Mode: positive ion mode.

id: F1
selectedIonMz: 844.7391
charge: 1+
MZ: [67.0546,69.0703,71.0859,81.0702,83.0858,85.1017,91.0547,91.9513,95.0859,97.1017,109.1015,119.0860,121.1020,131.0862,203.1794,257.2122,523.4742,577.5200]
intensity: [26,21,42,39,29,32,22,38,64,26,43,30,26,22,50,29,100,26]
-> triacylglycerol; TG 50:4; C53H94O6; [M+NH4]+. Sum composition; the individual chains are not resolved. tR 20.3 min. Energy setting: 27.5.
Peak assignments: 577.5200 C37H69O4+; 523.4742 C33H63O4+; 257.2122 C15H29O3+; 203.1794 C15H23+; 131.0862 C10H11+; 121.1020 C9H13+; 119.0860 C9H11+; 109.1015 C8H13+; 97.1017 C7H13+; 95.0859 C7H11+; 91.0547 C7H7+; 85.1017 C6H13+; 83.0858 C6H11+; 81.0702 C6H9+; 71.0859 C5H11+; 69.0703 C5H9+; 67.0546 C5H7+

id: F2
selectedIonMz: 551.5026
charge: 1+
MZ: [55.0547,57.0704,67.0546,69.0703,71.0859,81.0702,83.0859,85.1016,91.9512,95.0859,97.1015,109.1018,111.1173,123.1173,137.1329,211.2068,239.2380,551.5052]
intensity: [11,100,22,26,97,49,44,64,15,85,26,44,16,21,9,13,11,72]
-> Ion formula C35H67O4+; adduct and structure open. Likely class: Glycerolipids. tR 20.4 min. Energy setting: 27.5.
Peak assignments: 551.5052 C35H67O4+ precursor; 239.2380 C16H31O+; 211.2068 C14H27O+; 137.1329 C10H17+; 123.1173 C9H15+; 111.1173 C8H15+; 109.1018 C8H13+; 97.1015 C7H13+; 95.0859 C7H11+; 85.1016 C6H13+; 83.0859 C6H11+; 81.0702 C6H9+; 71.0859 C5H11+; 69.0703 C5H9+; 67.0546 C5H7+; 57.0704 C4H9+; 55.0547 C4H7+

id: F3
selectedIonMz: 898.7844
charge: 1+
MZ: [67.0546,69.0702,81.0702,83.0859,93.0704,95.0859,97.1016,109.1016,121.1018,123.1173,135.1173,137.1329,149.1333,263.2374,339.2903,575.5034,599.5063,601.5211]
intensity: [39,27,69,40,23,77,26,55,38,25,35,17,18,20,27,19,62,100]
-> Lipid: TG 54:5 (C57H100O6, [M+NH4]+). tR 20.4 min. Energy setting: 27.5.
Peak assignments: 601.5211 C39H69O4+; 599.5063 C39H67O4+; 575.5034 C37H67O4+; 339.2903 C21H39O3+; 263.2374 C18H31O+; 149.1333 C11H17+; 137.1329 C10H17+; 135.1173 C10H15+; 123.1173 C9H15+; 121.1018 C9H13+; 109.1016 C8H13+; 97.1016 C7H13+; 95.0859 C7H11+; 93.0704 C7H9+; 83.0859 C6H11+; 81.0702 C6H9+; 69.0702 C5H9+; 67.0546 C5H7+

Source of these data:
Sample origin: Mus musculus
MS platform: Thermo Q Exactive Orbitrap
Medium: linoleic acid-enriched diet
Material: blood plasma
Treatment: dimethyl fumarate
This injection: chromatography: Reversed phase; Thermo Acclaim C30 (150 x 2.1mm,3um); sample source: Plasma; diet: LA
Title: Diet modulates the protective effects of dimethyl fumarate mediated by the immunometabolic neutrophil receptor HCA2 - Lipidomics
